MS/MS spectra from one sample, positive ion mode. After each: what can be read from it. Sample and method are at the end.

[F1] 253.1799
m/z 81.0701|148 "C6H9+", 95.0856|333 "C7H11+", 105.0336|428 "C7H5O+", 105.0699|137 "C8H9+", 107.0856|195 "C8H11+", 119.0856|271 "C9H11+", 121.0649|203 "C8H9O+", 121.1012|235 "C9H13+", 131.0704|560 "C6H11O3+", 133.1013|298 "C10H13+", 147.1169|147 "C11H15+", 159.1169|138 "C12H15+", 163.0755|237, 175.1483|828 "C13H19+", 179.1068|136 "C11H15O2+", 189.1639|140 "C14H21+", 217.1590|401 "C15H21O+", 235.1694|1000 "C15H23O2+"
ID: Ion formula C15H25O3+; adduct and structure open. Estimated probability 1.00. Observed at 530 s.

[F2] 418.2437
m/z 83.0493|68 "C5H7O+", 85.0286|65 "C4H5O2+", 95.0856|57 "C7H11+", 101.0598|214 "C5H9O2+", 109.0650|51 "C7H9O+", 111.0442|479 "C6H7O2+", 123.0807|54 "C8H11O+", 129.0547|542 "C6H9O3+", 143.0705|55 "C7H11O3+", 147.0654|302 "C6H11O4+", 151.0757|73 "C9H11O2+", 153.0912|60 "C9H13O2+", 161.0809|70 "C7H13O4+", 169.0863|86 "C9H13O3+", 183.1018|257 "C10H15O3+", 201.1123|1000 "C10H17O4+", 329.1606|111 "C16H25O7+", 401.2188|251
ID: Ion formula C20H36NO8+; adduct and structure open. Estimated probability 1.00. Observed at 533 s.

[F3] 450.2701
m/z 83.0493|87 "C5H7O+", 97.0649|40, 101.0598|178 "C5H9O2+", 111.0441|631 "C6H7O2+", 113.0597|37, 115.0754|183 "C6H11O2+", 129.0547|428 "C6H9O3+", 143.0704|604 "C7H11O3+", 147.0653|173 "C6H11O4+", 161.0810|650 "C7H13O4+", 183.1017|177 "C10H15O3+", 201.1122|370 "C10H17O4+", 215.1281|1000 "C11H19O4+", 227.1276|48 "C12H19O4+", 233.1383|45 "C11H21O5+", 329.1599|31, 361.1858|93 "C17H29O8+", 415.2350|33
ID: Ion C21H40NO9+, likely [M+NH4]+ of C21H36O9; structure open. Estimated probability 0.98. Observed at 534 s.

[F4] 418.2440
m/z 83.0493|68 "C5H7O+", 85.0286|68 "C4H5O2+", 101.0598|190 "C5H9O2+", 109.0650|75 "C7H9O+", 111.0442|502 "C6H7O2+", 125.0599|55 "C7H9O2+", 129.0547|516 "C6H9O3+", 143.0704|99 "C7H11O3+", 147.0654|274 "C6H11O4+", 151.0756|128 "C9H11O2+", 161.0813|169 "C7H13O4+", 169.0863|126 "C9H13O3+", 183.1019|252 "C10H15O3+", 201.1123|1000 "C10H17O4+", 227.2204|121, 255.1587|57 "C14H23O4+", 329.1599|108 "C16H25O7+", 401.2186|271 "C20H33O8+"
ID: Ion formula C20H36NO8+; adduct and structure open. Estimated probability 1.00. Observed at 541 s.

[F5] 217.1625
m/z 77.0059|287 "C2H5OS+", 83.0857|113 "C6H11+", 85.1014|95 "C6H13+", 91.0213|104 "C3H7OS+", 95.0855|34 "C7H11+", 97.1013|191 "C7H13+", 105.0372|73 "C4H9OS+", 111.0442|75, 111.1169|99 "C8H15+", 119.0528|63 "C5H11OS+", 131.0857|35, 157.1015|76, 171.1170|74, 175.1117|49, 189.1274|42, 198.9712|50, 199.1118|63, 217.1622|1000 "C12H25OS+ (precursor)"
ID: Ion C12H25OS+, likely [M+H]+ of C12H24OS; structure open. Estimated probability 0.90. Observed at 542 s.

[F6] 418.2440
m/z 81.0701|41 "C6H9+", 83.0493|55 "C5H7O+", 101.0599|210 "C5H9O2+", 107.0857|47 "C8H11+", 111.0442|497 "C6H7O2+", 123.0807|42 "C8H11O+", 125.0597|40, 129.0547|562 "C6H9O3+", 143.0704|65 "C7H11O3+", 147.0654|285 "C6H11O4+", 151.0756|102 "C9H11O2+", 161.0810|99 "C7H13O4+", 169.0865|87 "C9H13O3+", 183.1018|277 "C10H15O3+", 201.1123|1000 "C10H17O4+", 255.1589|52 "C14H23O4+", 329.1599|108 "C16H25O7+", 401.2191|272
ID: Ion formula C20H36NO8+; adduct and structure open. Estimated probability 1.00. Observed at 547 s.

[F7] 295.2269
m/z 79.0545|80 "C6H7+", 81.0701|125 "C6H9+", 93.0700|117 "C7H9+", 95.0492|72 "C6H7O+", 95.0856|113 "C7H11+", 99.0805|73 "C6H11O+", 105.0700|68 "C8H9+", 107.0856|108 "C8H11+", 109.0649|58 "C7H9O+", 109.1012|87 "C8H13+", 119.0857|69 "C9H11+", 121.1013|114 "C9H13+", 133.1013|76 "C10H13+", 137.0961|64 "C9H13O+", 149.0236|66, 151.1119|129 "C10H15O+", 277.2164|376 "C18H29O2+", 295.2260|1000 "C18H31O3+ (precursor)"
ID: Ion formula C18H31O3+; adduct and structure open. Estimated probability 1.00. Observed at 548 s.

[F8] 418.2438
m/z 83.0494|83 "C5H7O+", 95.0857|51 "C7H11+", 101.0598|211 "C5H9O2+", 107.0855|50 "C8H11+", 111.0442|536 "C6H7O2+", 119.0855|50 "C9H11+", 123.0805|62 "C8H11O+", 129.0547|583 "C6H9O3+", 143.0704|92 "C7H11O3+", 147.0653|309 "C6H11O4+", 151.0757|94 "C9H11O2+", 161.0809|103 "C7H13O4+", 169.0863|72 "C9H13O3+", 183.1017|262 "C10H15O3+", 201.1122|1000 "C10H17O4+", 255.1593|63 "C14H23O4+", 329.1595|111 "C16H25O7+", 401.2186|271 "C20H33O8+"
ID: Ion formula C20H36NO8+; adduct and structure open. Estimated probability 1.00. Observed at 554 s.

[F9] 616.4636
m/z 87.0441|16, 89.0599|29, 97.0649|29, 99.0805|47 "C6H11O+", 101.0963|43 "C6H13O+", 115.0755|160 "C6H11O2+", 117.0549|24, 117.0911|1000 "C6H13O2+", 133.0862|18, 157.1222|18, 173.1176|14, 175.1331|401 "C9H19O3+", 230.2485|20, 233.1750|150 "C12H25O4+", 251.1861|19, 291.2168|36, 309.2281|14, 447.3473|17
ID: PPG (10), CC(O)COC(C)COC(C)COC(C)COC(C)COC(C)COC(C)COC(C)COC(C)COC(C)CO or a close isomer (C30H62O11, [M+NH4]+). Estimated probability 0.95. Observed at 554 s.
Ranked candidates for C30H62O11 [M+NH4]+: PPG (10), CC(O)COC(C)COC(C)COC(C)COC(C)COC(C)COC(C)COC(C)COC(C)COC(C)CO 48% | CC(O)COC(C)COC(C)COC(C)COC(C)COCC(C)OCC(C)OCC(C)OCC(C)OCC(C)O 10% | none of these 42%

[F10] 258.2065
m/z 81.0701|99 "C6H9+", 83.0857|67 "C6H11+", 93.0700|41 "C7H9+", 95.0856|84 "C7H11+", 97.0649|28, 97.1013|54 "C7H13+", 107.0856|86 "C8H11+", 111.0805|27, 121.1012|69 "C9H13+", 131.0856|27, 163.1482|223 "C12H19+", 173.1326|87 "C13H17+", 180.1748|256 "C12H22N+", 181.1587|103 "C12H21O+", 198.1853|44 "C12H24NO+", 208.1697|102 "C13H22NO+", 223.1694|30, 226.1803|1000 "C13H24NO2+"
ID: Ion formula C14H28NO3+; adduct and structure open. Estimated probability 1.00. Observed at 555 s.

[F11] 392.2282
m/z 83.0494|80 "C5H7O+", 93.0699|15, 95.0492|15, 95.0856|17, 97.0649|57 "C6H9O+", 101.0598|17, 105.0700|28, 111.0442|465 "C6H7O2+", 115.0755|249 "C6H11O2+", 129.0547|195 "C6H9O3+", 143.0704|465 "C7H11O3+", 149.0235|23, 153.0916|16, 161.0811|363 "C7H13O4+", 181.0862|24, 183.1018|106 "C10H15O3+", 215.1281|1000 "C11H19O4+", 361.1863|36
ID: Ion C18H34NO8+, likely [M+NH4]+ of C18H30O8; structure open. Estimated probability 0.99. Observed at 577 s.
Ranked candidates for C18H30O8 [M+NH4]+: COC(=O)CCCCC(=O)OCCCCOC(=O)CCCCC(=O)OC 27% | none of these 73%

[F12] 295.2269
m/z 81.0701|320 "C6H9+", 83.0858|217 "C6H11+", 85.0286|322 "C4H5O2+", 93.0700|250 "C7H9+", 95.0857|314 "C7H11+", 97.1013|265 "C7H13+", 107.0856|347 "C8H11+", 109.1013|309 "C8H13+", 119.0856|188 "C9H11+", 121.1013|266 "C9H13+", 125.0962|274 "C8H13O+", 133.1014|224 "C10H13+", 175.1120|210, 189.1120|195, 221.1171|482, 277.2162|509 "C18H29O2+", 278.1180|381, 295.2259|1000 "C18H31O3+ (precursor)"
ID: Ion formula C18H31O3+; adduct and structure open. Estimated probability 1.00. Observed at 583 s.

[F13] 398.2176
m/z 83.0493|161 "C5H7O+", 91.0544|15, 97.0648|104 "C6H9O+", 101.0597|19, 111.0441|962 "C6H7O2+", 115.0754|597 "C6H11O2+", 121.0648|311 "C8H9O+", 129.0546|301 "C6H9O3+", 134.0602|11, 135.0440|125 "C8H7O2+", 143.0703|978 "C7H11O3+", 147.0652|12, 149.0599|10, 161.0809|718 "C7H13O4+", 183.1016|101 "C10H15O3+", 207.1016|59 "C12H15O3+", 215.1279|1000 "C11H19O4+"
ID: Best ion formula, uncertain: C20H32NO7+. Estimated probability 0.78. Observed at 593 s.

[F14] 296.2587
m/z 81.0701|748 "C6H9+", 83.0858|150 "C6H11+", 85.1014|148 "C6H13+", 93.0700|152 "C7H9+", 95.0856|825 "C7H11+", 107.0856|154 "C8H11+", 109.1013|511 "C8H13+", 111.0805|136 "C7H11O+", 113.0962|188 "C7H13O+", 121.1013|208 "C9H13+", 123.1169|260 "C9H15+", 133.1013|166 "C10H13+", 135.1169|170 "C10H15+", 147.1170|156 "C11H15+", 149.1327|166 "C11H17+", 243.2109|149 "C18H27+", 261.2216|220 "C18H29O+", 279.2322|1000 "C18H31O2+"
ID: Ion formula C18H34NO2+; adduct and structure open. Estimated probability 1.00. Observed at 614 s.

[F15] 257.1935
m/z 77.0058|54 "C2H5OS+", 81.0701|97 "C6H9+", 83.0857|59 "C6H11+", 91.0213|23 "C3H7OS+", 95.0856|142 "C7H11+", 97.1012|57 "C7H13+", 109.1012|104 "C8H13+", 111.1169|50 "C8H15+", 119.0526|24 "C5H11OS+", 123.1169|74 "C9H15+", 125.1326|19 "C9H17+", 133.0681|30 "C6H13OS+", 137.0598|70, 137.1325|43 "C10H17+", 147.0839|20 "C7H15OS+", 151.1482|27 "C11H19+", 207.2108|36 "C15H27+", 257.1934|1000 "C15H29OS+ (precursor)"
ID: Ion C15H29OS+, likely [M+H]+ of C15H28OS; structure open. Estimated probability 0.90. Observed at 619 s.

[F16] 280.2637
m/z 81.0701|952 "C6H9+", 83.0857|489 "C6H11+", 93.0699|257 "C7H9+", 95.0856|1000 "C7H11+", 97.1013|377 "C7H13+", 107.0856|296 "C8H11+", 109.1013|726 "C8H13+", 119.0857|267 "C9H11+", 121.1013|317 "C9H13+", 123.1169|375 "C9H15+", 133.1014|365 "C10H13+", 147.1169|301 "C11H15+", 161.1326|254, 239.2007|375, 245.2265|728 "C18H29+", 248.1729|238, 263.2374|580 "C18H31O+", 280.2648|471 "C18H34NO+ (precursor)"
ID: Ion formula C18H34NO+; adduct and structure open. Estimated probability 0.99. Observed at 629 s.

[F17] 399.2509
m/z 83.0857|247 "C6H11+", 98.9842|185 "H4O4P+", 101.0962|261 "C6H13O+", 124.9999|66 "C2H6O4P+", 143.0105|174 "C2H8O5P+", 199.0730|1000 "C6H16O5P+", 225.0888|23 "C8H18O5P+", 243.0995|30 "C8H20O6P+", 299.1620|354 "C12H28O6P+", 399.2511|57 "C18H40O7P+ (precursor)"
ID: [M+H]+ of Tri(butoxyethyl)phosphate (C18H39O7P); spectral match. CCCCOCCOP(=O)(OCCOCCCC)OCCOCCCC. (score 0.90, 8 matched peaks). Observed at 630 s.

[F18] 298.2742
m/z 81.0701|588 "C6H9+", 83.0857|424 "C6H11+", 91.0543|175 "C7H7+", 95.0856|395 "C7H11+", 97.1013|502 "C7H13+", 107.0855|187 "C8H11+", 109.1013|357 "C8H13+", 111.1169|248 "C8H15+", 119.0856|1000 "C9H11+", 121.1013|135 "C9H13+", 123.1169|367 "C9H15+", 133.1013|201 "C10H13+", 141.1275|455 "C9H17O+", 147.1169|135 "C11H15+", 163.1347|256, 245.2315|329, 253.2581|134, 263.2428|332
ID: Ion formula C18H36NO2+; adduct and structure open. Estimated probability 1.00. Observed at 632 s.

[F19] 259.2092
m/z 77.0058|93 "C2H5OS+", 81.0701|30 "C6H9+", 83.0857|128 "C6H11+", 85.1013|37 "C6H13+", 87.0264|33 "C4H7S+", 91.0212|35 "C3H7OS+", 95.0856|33 "C7H11+", 97.1012|102 "C7H13+", 101.0420|21 "C5H9S+", 105.0369|30 "C4H9OS+", 109.1013|22 "C8H13+", 111.1169|38 "C8H15+", 115.0576|21 "C6H11S+", 119.0526|23 "C5H11OS+", 133.0682|28 "C6H13OS+", 147.0838|23 "C7H15OS+", 161.0996|23 "C8H17OS+", 259.2091|1000 "C15H31OS+ (precursor)"
ID: Ion C15H31OS+, likely [M+H]+ of C15H30OS; structure open. Estimated probability 0.92. Observed at 633 s.

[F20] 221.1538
m/z 95.0855|43 "C7H11+", 107.0855|127 "C8H11+", 109.1012|48 "C8H13+", 119.0855|64 "C9H11+", 123.0804|38 "C8H11O+", 135.0804|41 "C9H11O+", 135.1167|32 "C10H15+", 137.0961|44 "C9H13O+", 147.0804|64 "C10H11O+", 153.0910|352 "C9H13O2+", 163.1118|35 "C11H15O+", 165.0910|396 "C10H13O2+", 170.1090|34, 179.1430|95 "C12H19O+", 185.1325|54 "C14H17+", 193.1586|428 "C13H21O+", 203.1431|139 "C14H19O+", 221.1537|1000 "C14H21O2+ (precursor)"
ID: Ion formula C14H21O2+; adduct and structure open. Estimated probability 1.00. Observed at 633 s.

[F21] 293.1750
m/z 79.0545|34, 85.0649|62 "C5H9O+", 95.0856|27, 107.0855|30, 111.0805|78 "C7H11O+", 135.0805|26, 143.0704|118 "C7H11O3+", 147.1169|32, 149.0963|28, 157.0861|27, 163.0755|202 "C10H11O2+", 175.0969|32, 177.0911|76 "C11H13O2+", 215.1433|111 "C15H19O+", 219.1381|1000 "C14H19O2+", 233.1541|46 "C15H21O2+", 243.2109|48, 261.1489|127 "C16H21O3+"
ID: Ion formula C17H25O4+; adduct and structure open. Estimated probability 1.00. Observed at 634 s.

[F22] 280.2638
m/z 81.0701|885 "C6H9+", 83.0857|453 "C6H11+", 93.0700|234 "C7H9+", 95.0856|1000 "C7H11+", 97.1013|359 "C7H13+", 107.0856|241 "C8H11+", 109.1013|632 "C8H13+", 119.0857|241 "C9H11+", 121.1013|294 "C9H13+", 123.1169|319 "C9H15+", 133.1013|369 "C10H13+", 135.1169|238 "C10H15+", 147.1169|284 "C11H15+", 149.1326|206 "C11H17+", 161.1327|248, 245.2266|630 "C18H29+", 263.2372|582 "C18H31O+", 280.2642|470 "C18H34NO+ (precursor)"
ID: Ion formula C18H34NO+; adduct and structure open. Class: Fatty Acyls. Estimated probability 0.99. Observed at 636 s.

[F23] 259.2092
m/z 77.0059|79 "C2H5OS+", 81.0701|43 "C6H9+", 83.0857|119 "C6H11+", 85.1013|27 "C6H13+", 87.0265|61 "C4H7S+", 91.0213|26 "C3H7OS+", 95.0856|41 "C7H11+", 97.1013|103 "C7H13+", 101.0421|29 "C5H9S+", 109.1013|28 "C8H13+", 111.1169|36 "C8H15+", 115.0577|27 "C6H11S+", 119.0526|18 "C5H11OS+", 129.0733|18 "C7H13S+", 133.0683|17 "C6H13OS+", 161.0997|22 "C8H17OS+", 175.1151|25 "C9H19OS+", 259.2093|1000 "C15H31OS+ (precursor)"
ID: Ion C15H31OS+, likely [M+H]+ of C15H30OS; structure open. Estimated probability 0.92. Observed at 639 s.

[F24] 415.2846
m/z 85.0650|87 "C5H9O+", 89.0599|73, 99.0442|171 "C5H7O2+", 115.0755|125 "C6H11O2+", 121.0649|103 "C8H9O+", 133.0650|70 "C9H9O+", 143.0704|84 "C7H11O3+", 165.0912|56 "C10H13O2+", 175.0756|73 "C11H11O2+", 177.0912|78 "C11H13O2+", 219.1745|87 "C15H23O+", 231.1382|727 "C15H19O2+", 271.1328|109 "C17H19O3+", 271.1556|61, 272.1577|116, 327.1960|123 "C21H27O3+", 383.2586|569 "C25H35O3+", 415.2848|1000 "C26H39O4+ (precursor)"
ID: Ion formula C26H39O4+; adduct and structure open. Estimated probability 0.99. Observed at 649 s.

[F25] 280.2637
m/z 81.0701|941 "C6H9+", 83.0857|461 "C6H11+", 93.0700|240 "C7H9+", 95.0856|1000 "C7H11+", 97.1013|373 "C7H13+", 107.0857|239 "C8H11+", 109.1013|695 "C8H13+", 114.0916|188 "C6H12NO+", 119.0857|247 "C9H11+", 121.1013|279 "C9H13+", 123.1170|348 "C9H15+", 133.1013|349 "C10H13+", 135.1169|210 "C10H15+", 147.1169|266 "C11H15+", 161.1327|240, 245.2267|719 "C18H29+", 263.2373|644 "C18H31O+", 280.2636|439 "C18H34NO+ (precursor)"
ID: Ion formula C18H34NO+; adduct and structure open. Estimated probability 0.99. Observed at 651 s.

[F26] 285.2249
m/z 77.0059|57 "C2H5OS+", 81.0701|88 "C6H9+", 83.0857|87 "C6H11+", 91.0213|27 "C3H7OS+", 95.0856|132 "C7H11+", 97.1013|78 "C7H13+", 105.0370|18 "C4H9OS+", 109.1013|119 "C8H13+", 111.1169|46 "C8H15+", 123.1169|78 "C9H15+", 125.1326|17 "C9H17+", 133.0683|20 "C6H13OS+", 137.1326|36 "C10H17+", 147.0840|25 "C7H15OS+", 151.1483|25 "C11H19+", 161.0997|23 "C8H17OS+", 235.2422|29 "C17H31+", 285.2248|1000 "C17H33OS+ (precursor)"
ID: Ion C17H33OS+, likely [M+H]+ of C17H32OS; structure open. Estimated probability 0.91. Observed at 651 s.

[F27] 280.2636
m/z 81.0701|843 "C6H9+", 83.0857|484 "C6H11+", 93.0699|205 "C7H9+", 95.0855|936 "C7H11+", 97.1012|412 "C7H13+", 107.0855|211 "C8H11+", 109.1012|700 "C8H13+", 121.1012|306 "C9H13+", 123.1168|379 "C9H15+", 133.1012|280 "C10H13+", 135.1168|288 "C10H15+", 147.1168|249 "C11H15+", 149.1326|267 "C11H17+", 161.1326|224, 163.1482|211 "C12H19+", 245.2265|685 "C18H29+", 263.2370|1000 "C18H31O+", 280.2635|687 "C18H34NO+ (precursor)"
ID: Ion formula C18H34NO+; adduct and structure open. Estimated probability 0.99. Observed at 657 s.

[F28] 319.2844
m/z 81.0701|13, 83.0857|16, 85.1013|167 "C6H13+", 89.0598|1000, 95.0858|10, 97.1014|26 "C7H13+", 99.1171|13 "C7H15+", 107.0704|46 "C4H11O3+", 111.1171|13 "C8H15+", 133.0860|204, 151.0966|297 "C6H15O4+"
ID: Level 2: Triethylene Glycol Monododecyl Ether | C18H38O4 | [M+H]+ | C(CCCCCCC)CCCCOCCOCCOCCO Chain isomers are possible. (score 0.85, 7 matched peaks). Observed at 661 s.

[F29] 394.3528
m/z 81.0700|16, 83.0857|32, 85.1013|312 "C6H13+", 87.0442|17, 89.0598|1000, 95.0854|22, 97.1013|28, 99.1169|25, 107.0704|63 "C4H11O3+", 111.1167|21, 133.0860|550, 151.0966|84 "C6H15O4+", 177.1123|119, 195.1228|848 "C8H19O5+", 263.2371|20, 280.2633|32, 377.3265|528 "C21H45O5+", 394.3511|15 "C21H48NO5+ (precursor)"
ID: Ion C21H48NO5+, likely [M+NH4]+ of C21H44O5; structure open. Estimated probability 0.94. Observed at 661 s.
Ranked candidates for C21H44O5 [M+NH4]+: 2-[2-[2-(2-tridecoxyethoxy)ethoxy]ethoxy]ethanol, CCCCCCCCCCCCCOCCOCCOCCOCCO 13% | 2-[2-[2-(2-tridecan-7-yloxyethoxy)ethoxy]ethoxy]ethanol, CCCCCCC(CCCCCC)OCCOCCOCCOCCO 6% | CCCCCCCCCCCC(C)OCCOCCOCCOCCO (in silico) 4% | none of these 77%

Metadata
Source given for the study: environmental samples
Mass spectrometer: Q Exactive
Study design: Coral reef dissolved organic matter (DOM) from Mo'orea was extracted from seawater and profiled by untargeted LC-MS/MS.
Material: seawater DOM (PPL extract)
Method: Q Exactive LC-MS/MS, PPL extract
Setting: coral reef, Mo'orea
Title: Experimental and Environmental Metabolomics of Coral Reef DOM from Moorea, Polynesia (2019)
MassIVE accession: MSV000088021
